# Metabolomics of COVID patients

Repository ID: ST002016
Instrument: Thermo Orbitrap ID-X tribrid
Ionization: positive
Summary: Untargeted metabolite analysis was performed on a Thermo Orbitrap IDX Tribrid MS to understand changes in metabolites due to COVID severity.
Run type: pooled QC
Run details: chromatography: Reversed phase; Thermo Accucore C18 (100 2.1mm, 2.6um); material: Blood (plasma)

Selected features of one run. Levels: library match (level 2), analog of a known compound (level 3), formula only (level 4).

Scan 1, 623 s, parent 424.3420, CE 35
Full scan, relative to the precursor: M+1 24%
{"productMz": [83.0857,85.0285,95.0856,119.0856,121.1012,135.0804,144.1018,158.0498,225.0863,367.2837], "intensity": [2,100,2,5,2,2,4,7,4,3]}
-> Composition C25H46NO4+; not identified further. (p = 1.00).
Peak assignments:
- 119.0856: C9H11+
- 85.0285: C4H5O2+

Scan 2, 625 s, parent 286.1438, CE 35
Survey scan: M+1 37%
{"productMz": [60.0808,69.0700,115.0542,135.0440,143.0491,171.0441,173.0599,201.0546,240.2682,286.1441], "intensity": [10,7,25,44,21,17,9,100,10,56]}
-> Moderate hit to Piperine, O=C(C=CC=Cc1ccc2c(c1)OCO2)N1CCCCC1; C17H19NO3 as [M+H]+. The formula is firmer than the structure.
Peak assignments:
- 286.1441: precursor
- 201.0546: C12H9O3+ loss of C5H11N
- 173.0599: C11H9O2+ loss of C6H11NO
- 171.0441: C11H7O2+ loss of C6H13NO
- 143.0491: C10H7O+ loss of C7H13NO2
- 135.0440: C8H7O2+ loss of C9H13NO
- 115.0542: C9H7+ loss of C8H13NO3
- 69.0700: C5H9+

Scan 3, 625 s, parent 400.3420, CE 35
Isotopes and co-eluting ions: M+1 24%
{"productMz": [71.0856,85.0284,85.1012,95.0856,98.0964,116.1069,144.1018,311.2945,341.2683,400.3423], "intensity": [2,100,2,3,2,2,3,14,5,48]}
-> Level 3: CAR 16:0 | C23H45NO4 | [M+H]+. The spectrum gives chain length, not branching or attachment site.
Peak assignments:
- 400.3423: precursor
- 341.2683: C20H37O4+ loss of C3H9N
- 311.2945: C20H39O2+ loss of C3H7NO2
- 85.0284: C4H5O2+

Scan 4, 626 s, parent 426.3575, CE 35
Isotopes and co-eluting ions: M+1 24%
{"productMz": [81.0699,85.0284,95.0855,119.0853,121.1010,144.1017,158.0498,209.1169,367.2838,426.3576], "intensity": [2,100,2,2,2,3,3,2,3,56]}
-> Composition C25H48NO4+; not identified further. (p = 1.00).
Peak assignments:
- 426.3576: precursor
- 85.0284: C4H5O2+

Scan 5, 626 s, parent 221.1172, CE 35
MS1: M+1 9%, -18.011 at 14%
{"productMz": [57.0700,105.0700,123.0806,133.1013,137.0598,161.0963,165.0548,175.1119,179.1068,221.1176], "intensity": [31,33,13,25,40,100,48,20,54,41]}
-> Ion C13H17O3+, likely [M+H]+ of C13H16O3; structure open. (p = 0.78).
Ranked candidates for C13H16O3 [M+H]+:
- CC(=O)C=CC12OC1(C)C=CC(=O)C2(C)C (0.29)
- 7-tert-butyl-1-oxaspiro[4.5]deca-6,9-diene-2,8-dione, CC(C)(C)C1=CC2(C=CC1=O)CCC(=O)O2 (0.05)
- not listed (0.66)
Peak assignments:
- 221.1176: precursor
- 179.1068: C11H15O2+ loss of C2H2O
- 175.1119: C12H15O+ loss of CH2O2
- 165.0548: C9H9O3+ loss of C4H8
- 161.0963: C11H13O+ loss of C2H4O2
- 137.0598: C8H9O2+ loss of C5H8O
- 133.1013: C10H13+ loss of C3H4O3
- 123.0806: C8H11O+ loss of C5H6O2
- 105.0700: C8H9+ loss of C5H8O3
- 57.0700: C4H9+ loss of C9H8O3

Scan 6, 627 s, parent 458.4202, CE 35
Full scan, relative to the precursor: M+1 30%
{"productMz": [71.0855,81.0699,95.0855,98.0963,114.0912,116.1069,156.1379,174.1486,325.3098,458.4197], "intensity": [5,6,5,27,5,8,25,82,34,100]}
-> Composition C27H56NO4+; not identified further. (p = 0.99).
Peak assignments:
- 458.4197: precursor
- 325.3098: C21H41O2+ loss of C6H15NO2
- 174.1486: C9H20NO2+
- 156.1379: C9H18NO+
- 116.1069: C6H14NO+
- 114.0912: C6H12NO+
- 98.0963: C6H12N+
- 95.0855: C7H11+
- 81.0699: C6H9+
- 71.0855: C5H11+

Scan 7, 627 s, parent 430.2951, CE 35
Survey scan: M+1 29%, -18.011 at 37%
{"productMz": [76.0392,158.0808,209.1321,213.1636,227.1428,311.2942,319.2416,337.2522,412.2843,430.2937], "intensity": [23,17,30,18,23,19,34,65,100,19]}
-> Composition C26H40NO4+; not identified further. (p = 1.00).
Peak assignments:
- 430.2937: precursor
- 412.2843: C26H38NO3+ loss of H2O
- 337.2522: C24H33O+ loss of C2H7NO3
- 319.2416: C24H31+ loss of C2H9NO4
- 227.1428: C16H19O+
- 213.1636: C16H21+
- 209.1321: C16H17+
- 158.0808: C7H12NO3+
- 76.0392: C2H6NO2+

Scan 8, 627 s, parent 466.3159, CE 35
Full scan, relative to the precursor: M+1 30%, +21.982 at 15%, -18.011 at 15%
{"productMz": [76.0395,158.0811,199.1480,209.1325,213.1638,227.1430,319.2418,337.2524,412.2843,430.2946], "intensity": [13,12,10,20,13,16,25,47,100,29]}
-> [M+H]+, C26H43NO6, CC(CCC(O)=NCC(=O)O)C1CCC2C3C(O)CC4CC(O)CCC4(C)C3CC(O)C12C, glycocholic acid [level 2].
Peak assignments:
- 430.2946: C26H40NO4+ loss of 2 H2O
- 412.2843: C26H38NO3+ loss of 3 H2O
- 337.2524: C24H33O+ loss of C2H11NO5
- 319.2418: C24H31+ loss of C2H13NO6
- 227.1430: C16H19O+
- 213.1638: C16H21+
- 209.1325: C16H17+
- 199.1480: C15H19+
- 158.0811: C7H12NO3+ (*C(C)CCC(O)=NCC(=O)O)
- 76.0395: C2H6NO2+

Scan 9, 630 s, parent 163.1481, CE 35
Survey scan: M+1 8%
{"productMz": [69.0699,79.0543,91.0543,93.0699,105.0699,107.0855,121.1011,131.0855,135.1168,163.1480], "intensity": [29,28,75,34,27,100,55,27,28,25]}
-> Composition C12H19+; not identified further. (p = 1.00).
Peak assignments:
- 163.1480: precursor
- 135.1168: C10H15+ loss of C2H4
- 121.1011: C9H13+ loss of C3H6
- 107.0855: C8H11+ loss of C4H8
- 105.0699: C8H9+ loss of C4H10
- 93.0699: C7H9+ loss of C5H10
- 91.0543: C7H7+ loss of C5H12
- 79.0543: C6H7+ loss of C6H12
- 69.0699: C5H9+ loss of C7H10

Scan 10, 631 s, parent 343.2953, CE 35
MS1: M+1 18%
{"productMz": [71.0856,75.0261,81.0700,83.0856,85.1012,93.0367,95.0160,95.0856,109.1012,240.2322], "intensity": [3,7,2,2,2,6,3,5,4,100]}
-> [M]+ of Lauramidopropyl betaine (C19H39N2O3); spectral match. CCCCCCCCCCCC(=O)NCCC[N+](C)(C)CC(=O)O Branching and double-bond position are not determined by this spectrum.
Peak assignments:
- 240.2322: C15H30NO+ loss of C4H9NO2
- 109.1012: C8H13+
- 95.0856: C7H11+
- 85.1012: C6H13+
- 71.0856: C5H11+

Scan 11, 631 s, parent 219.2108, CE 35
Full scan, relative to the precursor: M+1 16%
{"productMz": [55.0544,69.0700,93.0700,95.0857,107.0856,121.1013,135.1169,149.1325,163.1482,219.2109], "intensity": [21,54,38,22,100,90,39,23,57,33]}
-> Composition C16H27+; not identified further. (p = 1.00).
Peak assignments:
- 219.2109: precursor
- 163.1482: C12H19+ loss of C4H8
- 149.1325: C11H17+ loss of C5H10
- 135.1169: C10H15+ loss of C6H12
- 121.1013: C9H13+ loss of C7H14
- 107.0856: C8H11+ loss of C8H16
- 95.0857: C7H11+ loss of C9H16
- 93.0700: C7H9+ loss of C9H18
- 69.0700: C5H9+ loss of C11H18
- 55.0544: C4H7+ loss of C12H20

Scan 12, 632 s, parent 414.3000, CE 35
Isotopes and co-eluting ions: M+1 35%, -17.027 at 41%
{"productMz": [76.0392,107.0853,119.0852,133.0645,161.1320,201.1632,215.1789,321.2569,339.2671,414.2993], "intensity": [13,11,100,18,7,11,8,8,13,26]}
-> Composition C26H40NO3+; not identified further. Possibly formed in the source. (p = 1.00).
Peak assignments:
- 414.2993: precursor
- 321.2569: C24H33+ loss of C2H7NO3
- 215.1789: C16H23+ loss of C10H17NO3
- 201.1632: C15H21+
- 161.1320: C12H17+
- 133.0645: C9H9O+
- 119.0852: C9H11+
- 107.0853: C8H11+
- 76.0392: C2H6NO2+

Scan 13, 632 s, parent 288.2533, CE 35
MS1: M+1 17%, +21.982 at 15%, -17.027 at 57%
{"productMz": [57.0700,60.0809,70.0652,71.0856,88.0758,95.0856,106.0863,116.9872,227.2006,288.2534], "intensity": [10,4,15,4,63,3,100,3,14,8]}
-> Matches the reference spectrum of Lauryl diethanolamide. Formula C16H33NO3, ion [M+H]+, structure N(CCO)(CCO)C(=O)CCCCCCCCCCC. Chain, branch and double-bond positions are not determined.
Peak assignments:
- 288.2534: precursor
- 227.2006: C14H27O2+ loss of C2H7NO
- 106.0863: C4H12NO2+ loss of C12H22O
- 95.0856: C7H11+ loss of C9H23NO3
- 88.0758: C4H10NO+
- 71.0856: C5H11+
- 70.0652: C4H8N+
- 57.0700: C4H9+

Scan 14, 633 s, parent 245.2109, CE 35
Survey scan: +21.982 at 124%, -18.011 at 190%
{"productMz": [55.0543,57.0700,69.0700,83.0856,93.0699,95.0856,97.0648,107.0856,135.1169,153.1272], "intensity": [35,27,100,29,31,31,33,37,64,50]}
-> Ion C14H29O3+, likely [M+H]+ of C14H28O3; structure open. (p = 0.96).
Peak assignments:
- 107.0856: C8H11+ loss of C6H18O3
- 97.0648: C6H9O+ loss of C8H20O2
- 95.0856: C7H11+ loss of C7H18O3
- 93.0699: C7H9+ loss of C7H20O3
- 83.0856: C6H11+ loss of C8H18O3
- 69.0700: C5H9+ loss of C9H20O3
- 57.0700: C4H9+ loss of C10H20O3
- 55.0543: C4H7+ loss of C10H22O3

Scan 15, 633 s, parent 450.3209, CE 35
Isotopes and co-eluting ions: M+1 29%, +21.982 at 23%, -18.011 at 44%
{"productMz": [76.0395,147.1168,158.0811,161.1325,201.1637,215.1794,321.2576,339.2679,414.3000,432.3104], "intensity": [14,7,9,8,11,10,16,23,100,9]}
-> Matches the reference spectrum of Glycoursodeoxycholic acid. Formula C26H43NO5, ion [M+H]+, structure C1C(O)CCC2(C)C1CC(O)C1C2CCC2(C)C(C(C)CCC(=O)NCC(=O)O)CCC12. The spectrum does not separate it from glycodeoxycholic acid (CC(CCC(=O)NCC(=O)O)C1CCC2C3CCC4CC(O)CCC4(C)C3CC(O)C12C).
Peak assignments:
- 432.3104: C26H42NO4+ loss of H2O
- 414.3000: C26H40NO3+ loss of 2 H2O
- 339.2679: C24H35O+ loss of C2H9NO4
- 321.2576: C24H33+ loss of C2H11NO5
- 215.1794: C16H23+
- 201.1637: C15H21+
- 161.1325: C12H17+
- 158.0811: C7H12NO3+
- 147.1168: C11H15+
- 76.0395: C2H6NO2+

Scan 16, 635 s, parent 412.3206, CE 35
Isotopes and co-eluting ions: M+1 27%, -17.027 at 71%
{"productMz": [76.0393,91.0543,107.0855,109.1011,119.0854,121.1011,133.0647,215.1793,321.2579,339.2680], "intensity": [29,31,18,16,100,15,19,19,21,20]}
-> Ion formula probably C27H42NO2+. (p = 0.52).
Peak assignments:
- 339.2680: C24H35O+ loss of C3H7NO
- 321.2579: C24H33+ loss of C3H9NO2
- 215.1793: C16H23+ loss of C11H19NO2
- 133.0647: C9H9O+
- 121.1011: C9H13+
- 119.0854: C9H11+
- 109.1011: C8H13+
- 107.0855: C8H11+
- 91.0543: C7H7+
- 76.0393: C2H6NO2+

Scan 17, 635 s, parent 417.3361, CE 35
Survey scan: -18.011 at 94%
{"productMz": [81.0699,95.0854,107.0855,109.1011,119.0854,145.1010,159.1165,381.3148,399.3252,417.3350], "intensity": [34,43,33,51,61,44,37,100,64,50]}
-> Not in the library, but it fragments like a known compound (CC(C)CCCC(C)C1CCC2C3CC4OC45CC(O)CCC5(C)C3CCC12C) offset by +13.9793 = +O -H2. Ion C27H45O3+, neutral C27H44O3. The formula is firmer than the structure.
Peak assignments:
- 417.3350: precursor
- 399.3252: C27H43O2+ loss of H2O
- 381.3148: C27H41O+ loss of 2 H2O
- 159.1165: C12H15+
- 145.1010: C11H13+
- 119.0854: C9H11+
- 109.1011: C8H13+
- 107.0855: C8H11+
- 95.0854: C7H11+
- 81.0699: C6H9+

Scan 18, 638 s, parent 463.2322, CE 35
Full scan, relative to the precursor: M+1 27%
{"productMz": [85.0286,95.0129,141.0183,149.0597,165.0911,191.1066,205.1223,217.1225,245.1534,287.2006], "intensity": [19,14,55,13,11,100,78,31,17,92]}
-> Composition C25H35O8+; not identified further. (p = 0.98).
Peak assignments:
- 287.2006: C19H27O2+ loss of C6H8O6
- 245.1534: C16H21O2+
- 217.1225: C14H17O2+
- 205.1223: C13H17O2+
- 191.1066: C12H15O2+
- 165.0911: C10H13O2+
- 149.0597: C9H9O2+
- 141.0183: C6H5O4+
- 95.0129: C5H3O2+
- 85.0286: C4H5O2+

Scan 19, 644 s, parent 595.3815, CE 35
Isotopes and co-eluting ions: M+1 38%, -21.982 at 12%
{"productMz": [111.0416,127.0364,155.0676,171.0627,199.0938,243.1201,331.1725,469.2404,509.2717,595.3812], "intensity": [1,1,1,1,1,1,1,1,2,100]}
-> Ion C31H56NaO9+, likely [M+Na]+ of C31H56O9; structure open. (p = 0.97).
Ranked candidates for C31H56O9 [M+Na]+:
- CCCCCCC(C)(C)c1ccc(OCCOCCOCCOCCOCCOCCOCCOCCO)cc1 (0.34)
- CCC(C)(C)CC(C)(C)c1ccc(OCCOCCOCCOCCOCCOCCOCCOCCO)cc1 (in silico) (0.03)
- not listed (0.63)
Peak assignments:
- 595.3812: precursor
- 509.2717: C25H42NaO9+ loss of C6H14
- 469.2404: C22H38NaO9+ loss of C9H18
- 331.1725: C14H28NaO7+
- 243.1201: C10H20NaO5+
- 199.0938: C8H16NaO4+
- 171.0627: C6H12NaO4+
- 155.0676: C6H12NaO3+
- 127.0364: C4H8NaO3+
- 111.0416: C4H8NaO2+

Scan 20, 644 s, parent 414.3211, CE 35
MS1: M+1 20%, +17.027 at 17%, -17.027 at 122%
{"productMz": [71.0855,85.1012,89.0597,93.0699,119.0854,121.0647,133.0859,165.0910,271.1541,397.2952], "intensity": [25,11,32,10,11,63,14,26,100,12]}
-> Composition C23H44NO5+; not identified further. (p = 1.00).
Peak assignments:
- 397.2952: C23H41O5+ loss of NH3
- 271.1541: C14H23O5+ loss of C9H21N
- 165.0910: C10H13O2+
- 121.0647: C8H9O+
- 119.0854: C9H11+
- 93.0699: C7H9+
- 85.1012: C6H13+
- 71.0855: C5H11+

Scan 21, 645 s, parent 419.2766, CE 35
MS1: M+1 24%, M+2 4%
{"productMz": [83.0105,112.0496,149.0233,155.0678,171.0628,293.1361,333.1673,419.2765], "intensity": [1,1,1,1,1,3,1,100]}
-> Ion C23H40NaO5+, likely [M+Na]+ of C23H40O5; structure open. Another ion of the same compound would help confirm this. (p = 0.93).
Peak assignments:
- 419.2765: precursor
- 333.1673: C17H26NaO5+ loss of C6H14
- 293.1361: C14H22NaO5+ loss of C9H18
- 171.0628: C6H12NaO4+
- 155.0678: C6H12NaO3+
- 149.0233: C8H5O3+
- 83.0105: C2H4NaO2+

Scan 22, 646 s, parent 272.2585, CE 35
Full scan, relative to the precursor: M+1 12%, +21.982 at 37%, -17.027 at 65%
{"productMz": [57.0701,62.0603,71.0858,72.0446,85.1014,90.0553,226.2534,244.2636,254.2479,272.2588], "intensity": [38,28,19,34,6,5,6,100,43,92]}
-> Ion C16H34NO2+, likely [M+H]+ of C16H33NO2; structure open. (p = 0.85).
Peak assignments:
- 272.2588: precursor
- 254.2479: C16H32NO+ loss of H2O
- 244.2636: C15H34NO+ loss of CO
- 226.2534: C15H32N+ loss of CH2O2
- 90.0553: C3H8NO2+ loss of C13H26
- 85.1014: C6H13+ loss of C10H21NO2
- 72.0446: C3H6NO+
- 71.0858: C5H11+
- 62.0603: C2H8NO+
- 57.0701: C4H9+

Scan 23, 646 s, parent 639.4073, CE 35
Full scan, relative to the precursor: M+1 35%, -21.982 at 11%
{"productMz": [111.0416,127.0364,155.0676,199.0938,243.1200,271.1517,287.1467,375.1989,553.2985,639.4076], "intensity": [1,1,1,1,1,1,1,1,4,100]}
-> Ion C33H60NaO10+, likely [M+Na]+ of C33H60O10; structure open. (p = 0.91).
Peak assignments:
- 639.4076: precursor
- 553.2985: C27H46NaO10+ loss of C6H14
- 375.1989: C16H32NaO8+
- 287.1467: C12H24NaO6+
- 271.1517: C12H24NaO5+
- 243.1200: C10H20NaO5+
- 199.0938: C8H16NaO4+
- 155.0676: C6H12NaO3+
- 127.0364: C4H8NaO3+
- 111.0416: C4H8NaO2+

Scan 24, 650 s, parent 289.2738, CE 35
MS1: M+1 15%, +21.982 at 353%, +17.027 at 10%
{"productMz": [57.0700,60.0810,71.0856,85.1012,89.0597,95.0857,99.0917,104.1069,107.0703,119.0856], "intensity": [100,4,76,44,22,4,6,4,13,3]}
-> Ion C17H37O3+, likely [M+H]+ of C17H36O3; structure open. (p = 0.97).
Ranked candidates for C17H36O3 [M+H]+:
- 2-(2-tridecoxyethoxy)ethanol, CCCCCCCCCCCCCOCCOCCO (0.27)
- not listed (0.73)
Peak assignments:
- 107.0703: C4H11O3+ loss of C13H26
- 85.1012: C6H13+
- 71.0856: C5H11+
- 57.0700: C4H9+

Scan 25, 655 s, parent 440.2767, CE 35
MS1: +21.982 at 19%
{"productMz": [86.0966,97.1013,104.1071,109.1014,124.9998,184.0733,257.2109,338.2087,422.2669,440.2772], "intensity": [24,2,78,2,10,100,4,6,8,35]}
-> lysophosphatidylcholine; LPC 12:0; C20H42NO7P; [M+H]+. The spectrum gives chain length, not branching or attachment site.
Peak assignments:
- 440.2772: precursor
- 422.2669: C20H41NO6P+ loss of H2O
- 338.2087: C15H33NO5P+ loss of C5H10O2
- 257.2109: C15H29O3+ loss of C5H14NO4P
- 184.0733: C5H15NO4P+
- 124.9998: C2H6O4P+
- 104.1071: C5H14NO+
- 86.0966: C5H12N+

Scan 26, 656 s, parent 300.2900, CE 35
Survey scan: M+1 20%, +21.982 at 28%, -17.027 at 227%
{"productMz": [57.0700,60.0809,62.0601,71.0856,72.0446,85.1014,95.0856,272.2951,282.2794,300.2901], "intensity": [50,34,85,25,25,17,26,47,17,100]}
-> N-acylethanolamine; NAE 16:0; C18H37NO2; [M+H]+.
Peak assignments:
- 300.2901: precursor
- 282.2794: C18H36NO+ loss of H2O
- 272.2951: C17H38NO+ loss of CO
- 95.0856: C7H11+
- 85.1014: C6H13+
- 72.0446: C3H6NO+
- 71.0856: C5H11+
- 62.0601: C2H8NO+
- 57.0700: C4H9+

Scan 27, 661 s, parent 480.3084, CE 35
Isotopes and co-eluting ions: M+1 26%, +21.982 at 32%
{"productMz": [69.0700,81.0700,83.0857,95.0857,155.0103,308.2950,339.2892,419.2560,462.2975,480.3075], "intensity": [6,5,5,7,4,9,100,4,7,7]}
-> LPE 18:1, C23H46NO7P, [M+H]+; lysophosphatidylethanolamine by its class-specific fragments. The chain is known only by its carbons and double bonds.
Peak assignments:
- 480.3075: precursor
- 462.2975: C23H45NO6P+ loss of H2O
- 339.2892: C21H39O3+ loss of C2H8NO4P
- 308.2950: C20H38NO+ loss of C3H9O6P
- 155.0103: C3H8O5P+
- 95.0857: C7H11+
- 83.0857: C6H11+
- 81.0700: C6H9+
- 69.0700: C5H9+

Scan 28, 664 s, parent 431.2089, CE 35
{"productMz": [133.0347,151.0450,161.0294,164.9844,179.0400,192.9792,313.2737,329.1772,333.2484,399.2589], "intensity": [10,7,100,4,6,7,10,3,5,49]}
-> Unassigned.

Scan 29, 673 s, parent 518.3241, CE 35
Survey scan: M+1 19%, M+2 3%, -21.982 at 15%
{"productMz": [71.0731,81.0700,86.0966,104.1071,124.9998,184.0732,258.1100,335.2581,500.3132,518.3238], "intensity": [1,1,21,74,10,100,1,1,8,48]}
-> lysophosphatidylcholine; LPC 18:3; C26H48NO7P; [M+H]+. Double-bond position and branching are not determined.
Peak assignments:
- 518.3238: precursor
- 500.3132: C26H47NO6P+ loss of H2O
- 184.0732: C5H15NO4P+
- 124.9998: C2H6O4P+
- 104.1071: C5H14NO+
- 86.0966: C5H12N+

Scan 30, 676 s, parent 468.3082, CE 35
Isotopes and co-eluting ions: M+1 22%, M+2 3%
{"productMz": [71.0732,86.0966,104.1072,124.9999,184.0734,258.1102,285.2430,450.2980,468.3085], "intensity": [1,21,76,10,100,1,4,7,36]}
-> [M+H]+ of LPC 14:0, C22H46NO7P (rule-based lipid annotation).
Peak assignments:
- 468.3085: precursor
- 450.2980: C22H45NO6P+ loss of H2O
- 285.2430: C17H33O3+ loss of C5H14NO4P
- 184.0734: C5H15NO4P+
- 124.9999: C2H6O4P+
- 104.1072: C5H14NO+
- 86.0966: C5H12N+

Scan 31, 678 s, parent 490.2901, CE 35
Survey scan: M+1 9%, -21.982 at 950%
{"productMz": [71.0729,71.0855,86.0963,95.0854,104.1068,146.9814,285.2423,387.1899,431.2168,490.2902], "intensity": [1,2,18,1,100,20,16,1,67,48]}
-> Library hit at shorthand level: LPC 14:0 | C22H46NO7P | [M+Na]+. Branching and the place of the chain on the backbone are not determined.
Peak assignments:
- 490.2902: precursor
- 431.2168: C19H37NaO7P+ loss of C3H9N
- 387.1899: C17H33NaO6P+ loss of C5H13NO
- 285.2423: C17H33O3+
- 146.9814: C2H5NaO4P+
- 104.1068: C5H14NO+
- 86.0963: C5H12N+

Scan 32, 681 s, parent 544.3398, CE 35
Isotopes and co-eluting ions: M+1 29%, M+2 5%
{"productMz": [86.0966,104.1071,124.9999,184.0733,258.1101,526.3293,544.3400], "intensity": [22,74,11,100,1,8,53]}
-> Level 3: LPC 20:4 | C28H50NO7P | [M+H]+.
Peak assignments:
- 544.3400: precursor
- 526.3293: C28H49NO6P+ loss of H2O
- 184.0733: C5H15NO4P+
- 124.9999: C2H6O4P+
- 104.1071: C5H14NO+
- 86.0966: C5H12N+

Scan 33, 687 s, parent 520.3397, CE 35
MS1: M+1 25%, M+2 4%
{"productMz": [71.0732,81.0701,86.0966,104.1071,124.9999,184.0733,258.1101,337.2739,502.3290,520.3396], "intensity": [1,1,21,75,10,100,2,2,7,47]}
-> Fragments are those of a lysophosphatidylcholine. Mass fits LPC 18:2, C26H50NO7P, as [M+H]+.
Peak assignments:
- 520.3396: precursor
- 502.3290: C26H49NO6P+ loss of H2O
- 184.0733: C5H15NO4P+
- 124.9999: C2H6O4P+
- 104.1071: C5H14NO+
- 86.0966: C5H12N+

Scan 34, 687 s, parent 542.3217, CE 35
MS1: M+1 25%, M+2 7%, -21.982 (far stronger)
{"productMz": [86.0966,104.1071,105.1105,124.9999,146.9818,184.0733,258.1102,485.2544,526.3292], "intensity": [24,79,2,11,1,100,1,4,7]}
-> Composition C26H50NNaO7P+; not identified further. Another ion of the same compound would help confirm this. (p = 0.98).
Peak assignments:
- 104.1071: C5H14NO+
- 86.0966: C5H12N+

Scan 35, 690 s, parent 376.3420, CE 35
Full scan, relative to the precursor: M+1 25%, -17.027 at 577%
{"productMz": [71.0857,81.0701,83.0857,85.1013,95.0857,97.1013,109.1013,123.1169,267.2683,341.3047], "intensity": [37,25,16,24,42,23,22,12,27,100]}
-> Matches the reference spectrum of MG 18:0: C21H42O4, ion [M+NH4]+.
Peak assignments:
- 341.3047: C21H41O3+ loss of H2O + NH3
- 267.2683: C18H35O+ loss of C3H11NO3
- 123.1169: C9H15+
- 109.1013: C8H13+
- 97.1013: C7H13+
- 95.0857: C7H11+
- 85.1013: C6H13+
- 83.0857: C6H11+
- 81.0701: C6H9+
- 71.0857: C5H11+

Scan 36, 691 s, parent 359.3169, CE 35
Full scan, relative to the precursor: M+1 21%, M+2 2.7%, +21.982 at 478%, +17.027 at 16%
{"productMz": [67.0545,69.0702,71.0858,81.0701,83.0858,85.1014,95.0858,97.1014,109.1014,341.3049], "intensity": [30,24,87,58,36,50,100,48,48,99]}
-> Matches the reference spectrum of MG 18:0: C21H42O4, ion [M+H]+.
Peak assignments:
- 341.3049: C21H41O3+ loss of H2O
- 109.1014: C8H13+
- 97.1014: C7H13+
- 95.0858: C7H11+
- 85.1014: C6H13+
- 83.0858: C6H11+
- 81.0701: C6H9+
- 71.0858: C5H11+
- 69.0702: C5H9+
- 67.0545: C5H7+

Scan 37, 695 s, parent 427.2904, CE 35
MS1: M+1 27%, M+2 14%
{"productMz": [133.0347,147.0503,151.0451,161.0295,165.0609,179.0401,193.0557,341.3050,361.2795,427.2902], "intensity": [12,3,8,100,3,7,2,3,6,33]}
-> No annotation.

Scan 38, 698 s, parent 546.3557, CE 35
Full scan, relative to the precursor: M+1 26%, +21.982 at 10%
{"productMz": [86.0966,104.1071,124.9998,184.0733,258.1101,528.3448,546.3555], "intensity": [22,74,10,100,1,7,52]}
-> [M+H]+ of LPC 20:3, C28H52NO7P (rule-based lipid annotation). Double-bond position and branching are not determined.
Peak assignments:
- 546.3555: precursor
- 528.3448: C28H51NO6P+ loss of H2O
- 184.0733: C5H15NO4P+
- 124.9998: C2H6O4P+
- 104.1071: C5H14NO+
- 86.0966: C5H12N+
